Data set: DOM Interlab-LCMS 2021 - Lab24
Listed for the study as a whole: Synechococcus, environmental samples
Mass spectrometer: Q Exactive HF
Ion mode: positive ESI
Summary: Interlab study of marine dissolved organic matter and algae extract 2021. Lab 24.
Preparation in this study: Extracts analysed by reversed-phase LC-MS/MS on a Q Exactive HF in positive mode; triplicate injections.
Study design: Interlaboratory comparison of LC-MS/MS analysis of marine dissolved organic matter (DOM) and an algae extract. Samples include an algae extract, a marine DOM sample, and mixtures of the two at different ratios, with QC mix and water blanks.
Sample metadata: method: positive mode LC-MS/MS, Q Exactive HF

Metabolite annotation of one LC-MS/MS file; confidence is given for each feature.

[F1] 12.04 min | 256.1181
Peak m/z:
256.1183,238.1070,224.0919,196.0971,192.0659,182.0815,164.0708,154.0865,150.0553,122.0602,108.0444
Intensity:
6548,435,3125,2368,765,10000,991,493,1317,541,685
Ion formula C12H18NO5+; adduct and structure open.

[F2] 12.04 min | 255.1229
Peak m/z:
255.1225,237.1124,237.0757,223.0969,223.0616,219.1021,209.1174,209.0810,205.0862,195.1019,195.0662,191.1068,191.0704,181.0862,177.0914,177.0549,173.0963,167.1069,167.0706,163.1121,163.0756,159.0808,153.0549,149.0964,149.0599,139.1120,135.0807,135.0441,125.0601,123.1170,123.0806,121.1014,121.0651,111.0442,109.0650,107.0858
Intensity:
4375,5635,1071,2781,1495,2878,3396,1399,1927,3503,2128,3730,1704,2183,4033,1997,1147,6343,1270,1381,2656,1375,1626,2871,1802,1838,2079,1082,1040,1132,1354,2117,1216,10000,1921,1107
Likely formula C13H18O5 ([M+H]+, ion C13H19O5+).
Possible structures for C13H18O5 [M+H]+ (probability): CC(=O)C(CC(=O)O)C1=C(O)CC(C)(C)CC1=O: 0.12 | not listed: 0.88

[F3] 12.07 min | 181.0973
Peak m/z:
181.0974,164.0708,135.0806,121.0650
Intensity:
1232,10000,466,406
Ion formula C9H13N2O2+; adduct and structure open.

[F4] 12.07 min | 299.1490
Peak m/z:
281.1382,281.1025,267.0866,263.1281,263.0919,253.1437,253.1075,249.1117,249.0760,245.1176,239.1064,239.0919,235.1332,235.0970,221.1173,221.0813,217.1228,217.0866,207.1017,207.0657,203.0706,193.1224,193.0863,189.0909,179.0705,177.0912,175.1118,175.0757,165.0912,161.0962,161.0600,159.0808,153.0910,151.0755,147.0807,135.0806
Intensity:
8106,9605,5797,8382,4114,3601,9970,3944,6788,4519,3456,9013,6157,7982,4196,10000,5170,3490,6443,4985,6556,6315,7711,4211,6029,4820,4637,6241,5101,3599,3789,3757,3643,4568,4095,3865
Likely formula C15H22O6 ([M+H]+, ion C15H23O6+).

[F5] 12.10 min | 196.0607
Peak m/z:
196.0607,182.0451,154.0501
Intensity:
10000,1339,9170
Likely formula C9H9NO4 ([M+H]+, ion C9H10NO4+). Likely class: Pyridines and derivatives.
Possible structures for C9H9NO4 [M+H]+ (probability): COC(=O)c1cccc(C(=O)OC)n1: 0.40 | dimethyl pyridine-2,5-dicarboxylate, COC(=O)c1ccc(C(=O)OC)nc1: 0.04 | not listed: 0.56

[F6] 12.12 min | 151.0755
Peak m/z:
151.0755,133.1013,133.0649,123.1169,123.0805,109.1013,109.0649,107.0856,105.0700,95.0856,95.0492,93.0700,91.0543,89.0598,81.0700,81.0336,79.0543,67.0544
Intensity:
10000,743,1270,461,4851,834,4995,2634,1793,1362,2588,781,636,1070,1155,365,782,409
Ion formula C9H11O2+; adduct and structure open.

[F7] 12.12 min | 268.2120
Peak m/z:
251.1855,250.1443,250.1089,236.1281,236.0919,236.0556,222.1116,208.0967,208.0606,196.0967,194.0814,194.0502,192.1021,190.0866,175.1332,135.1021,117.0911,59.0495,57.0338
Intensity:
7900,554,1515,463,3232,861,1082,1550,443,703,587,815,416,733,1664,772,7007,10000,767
Likely formula C12H26O5 ([M+NH4]+, ion C12H30NO5+).
Possible structures for C12H26O5 [M+NH4]+ (probability): 3-[3-[3-(3-hydroxypropoxy)propoxy]propoxy]propan-1-ol, OCCCOCCCOCCCOCCCO: 0.09 | Tetrapropylene glycol, CC(O)COC(C)COC(C)COC(C)CO: 0.04 | not listed: 0.87

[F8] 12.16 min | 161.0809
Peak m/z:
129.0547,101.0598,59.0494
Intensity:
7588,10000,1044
Likely formula C7H12O4 ([M+H]+, ion C7H13O4+).
Possible structures for C7H12O4 [M+H]+ (probability): Dimethyl glutarate, COC(=O)CCCC(=O)OC: 0.37 | Methyl hexanedioate, COC(=O)CCCCC(=O)O: 0.04 | dimethyl 2-methylbutanedioate, COC(=O)CC(C)C(=O)OC: 0.03 | not listed: 0.56

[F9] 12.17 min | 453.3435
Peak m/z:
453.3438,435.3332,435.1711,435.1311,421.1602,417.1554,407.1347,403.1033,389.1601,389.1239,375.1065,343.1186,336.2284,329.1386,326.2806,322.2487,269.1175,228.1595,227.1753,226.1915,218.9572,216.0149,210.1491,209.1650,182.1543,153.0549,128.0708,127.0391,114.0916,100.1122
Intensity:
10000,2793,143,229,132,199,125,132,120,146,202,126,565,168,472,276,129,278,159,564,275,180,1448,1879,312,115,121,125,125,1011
Ion formula C24H45N4O4+; adduct and structure open.

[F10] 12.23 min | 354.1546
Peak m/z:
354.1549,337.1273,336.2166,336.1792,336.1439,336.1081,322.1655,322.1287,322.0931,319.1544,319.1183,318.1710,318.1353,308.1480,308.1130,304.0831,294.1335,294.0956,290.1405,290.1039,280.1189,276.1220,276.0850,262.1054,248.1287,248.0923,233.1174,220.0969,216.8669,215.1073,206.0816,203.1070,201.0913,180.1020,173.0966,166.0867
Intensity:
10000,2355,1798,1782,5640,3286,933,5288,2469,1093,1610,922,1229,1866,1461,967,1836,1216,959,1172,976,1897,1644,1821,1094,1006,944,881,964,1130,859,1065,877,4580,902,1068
Ion formula C17H24NO7+; adduct and structure open.

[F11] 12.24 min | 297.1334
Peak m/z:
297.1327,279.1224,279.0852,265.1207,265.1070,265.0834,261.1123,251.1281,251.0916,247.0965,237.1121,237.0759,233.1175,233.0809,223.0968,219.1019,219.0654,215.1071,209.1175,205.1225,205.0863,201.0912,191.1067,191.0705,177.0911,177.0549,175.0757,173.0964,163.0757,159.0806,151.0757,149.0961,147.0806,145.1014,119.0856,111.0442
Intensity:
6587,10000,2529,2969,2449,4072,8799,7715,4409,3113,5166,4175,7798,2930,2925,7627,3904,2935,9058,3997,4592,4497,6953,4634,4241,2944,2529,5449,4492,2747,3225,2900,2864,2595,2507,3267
Likely formula C15H20O6 ([M+H]+, ion C15H21O6+).
Possible structures for C15H20O6 [M+H]+ (probability): Cyclocalopin A, CC1=CCC2(C(O)C1=O)C1C(C)COC(=O)C1OC2(C)O: 0.11 | not listed: 0.89

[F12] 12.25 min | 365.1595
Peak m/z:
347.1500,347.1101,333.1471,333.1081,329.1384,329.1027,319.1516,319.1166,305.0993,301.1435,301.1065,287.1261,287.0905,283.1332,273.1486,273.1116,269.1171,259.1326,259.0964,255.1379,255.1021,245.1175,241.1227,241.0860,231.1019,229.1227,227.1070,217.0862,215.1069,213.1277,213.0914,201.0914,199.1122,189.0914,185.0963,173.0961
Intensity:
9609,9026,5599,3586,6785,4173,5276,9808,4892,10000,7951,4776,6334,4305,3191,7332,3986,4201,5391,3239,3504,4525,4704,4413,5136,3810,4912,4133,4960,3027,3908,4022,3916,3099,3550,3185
Likely formula C19H24O7 ([M+H]+, ion C19H25O7+).

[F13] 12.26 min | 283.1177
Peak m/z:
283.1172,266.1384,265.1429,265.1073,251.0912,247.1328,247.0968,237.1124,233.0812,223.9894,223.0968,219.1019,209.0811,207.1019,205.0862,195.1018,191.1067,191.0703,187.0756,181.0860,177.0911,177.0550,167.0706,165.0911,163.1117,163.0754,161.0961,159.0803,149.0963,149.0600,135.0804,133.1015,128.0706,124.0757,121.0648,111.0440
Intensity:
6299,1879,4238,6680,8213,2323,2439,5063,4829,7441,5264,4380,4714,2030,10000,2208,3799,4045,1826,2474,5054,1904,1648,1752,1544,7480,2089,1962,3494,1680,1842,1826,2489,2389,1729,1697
Ion formula C14H19O6+; adduct and structure open.

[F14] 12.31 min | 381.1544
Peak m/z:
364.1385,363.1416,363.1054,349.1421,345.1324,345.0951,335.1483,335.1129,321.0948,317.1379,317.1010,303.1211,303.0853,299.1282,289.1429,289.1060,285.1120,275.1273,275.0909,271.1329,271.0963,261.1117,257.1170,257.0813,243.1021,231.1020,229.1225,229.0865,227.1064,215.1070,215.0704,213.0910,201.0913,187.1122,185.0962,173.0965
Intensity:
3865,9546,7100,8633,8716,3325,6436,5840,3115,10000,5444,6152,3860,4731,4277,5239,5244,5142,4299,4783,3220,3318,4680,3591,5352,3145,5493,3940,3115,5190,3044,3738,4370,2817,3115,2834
Likely formula C19H24O8 ([M+H]+, ion C19H25O8+).

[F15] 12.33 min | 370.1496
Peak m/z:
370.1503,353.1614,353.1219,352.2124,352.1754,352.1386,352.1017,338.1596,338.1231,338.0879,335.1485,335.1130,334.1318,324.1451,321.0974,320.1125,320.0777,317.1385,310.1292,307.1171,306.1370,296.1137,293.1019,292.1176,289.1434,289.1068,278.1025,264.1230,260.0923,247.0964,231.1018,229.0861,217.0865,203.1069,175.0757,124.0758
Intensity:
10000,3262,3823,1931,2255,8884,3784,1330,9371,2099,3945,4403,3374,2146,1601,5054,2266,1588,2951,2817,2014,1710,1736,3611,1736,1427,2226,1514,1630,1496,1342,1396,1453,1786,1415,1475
Ion formula C17H24NO8+; adduct and structure open.

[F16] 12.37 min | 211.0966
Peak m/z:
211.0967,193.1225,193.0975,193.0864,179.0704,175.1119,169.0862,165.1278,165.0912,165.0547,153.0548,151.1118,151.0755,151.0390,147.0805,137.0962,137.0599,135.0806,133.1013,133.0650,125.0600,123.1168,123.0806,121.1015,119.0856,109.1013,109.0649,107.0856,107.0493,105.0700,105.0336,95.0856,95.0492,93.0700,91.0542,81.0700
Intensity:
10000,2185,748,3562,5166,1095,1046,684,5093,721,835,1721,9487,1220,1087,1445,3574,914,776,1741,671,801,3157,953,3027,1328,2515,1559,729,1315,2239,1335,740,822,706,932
Ion formula C11H15O4+; adduct and structure open.

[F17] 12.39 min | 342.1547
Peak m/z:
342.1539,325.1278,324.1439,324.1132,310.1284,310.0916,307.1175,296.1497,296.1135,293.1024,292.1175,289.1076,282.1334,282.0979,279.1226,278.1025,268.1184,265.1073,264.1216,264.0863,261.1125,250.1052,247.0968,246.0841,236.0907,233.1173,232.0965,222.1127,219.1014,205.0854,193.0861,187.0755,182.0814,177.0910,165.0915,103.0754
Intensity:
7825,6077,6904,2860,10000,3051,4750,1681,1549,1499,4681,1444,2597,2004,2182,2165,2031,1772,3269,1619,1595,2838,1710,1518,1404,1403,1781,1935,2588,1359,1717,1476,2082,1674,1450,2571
Ion formula C16H24NO7+; adduct and structure open.

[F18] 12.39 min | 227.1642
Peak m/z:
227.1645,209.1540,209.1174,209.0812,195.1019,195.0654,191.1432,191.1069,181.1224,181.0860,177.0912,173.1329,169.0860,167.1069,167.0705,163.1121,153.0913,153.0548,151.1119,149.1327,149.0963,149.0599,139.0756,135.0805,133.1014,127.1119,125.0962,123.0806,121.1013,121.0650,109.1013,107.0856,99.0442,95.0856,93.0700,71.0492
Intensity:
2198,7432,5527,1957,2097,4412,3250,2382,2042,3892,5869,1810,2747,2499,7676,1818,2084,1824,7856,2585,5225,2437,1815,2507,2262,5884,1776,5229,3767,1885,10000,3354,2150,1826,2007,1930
Ion formula C13H23O3+; adduct and structure open.
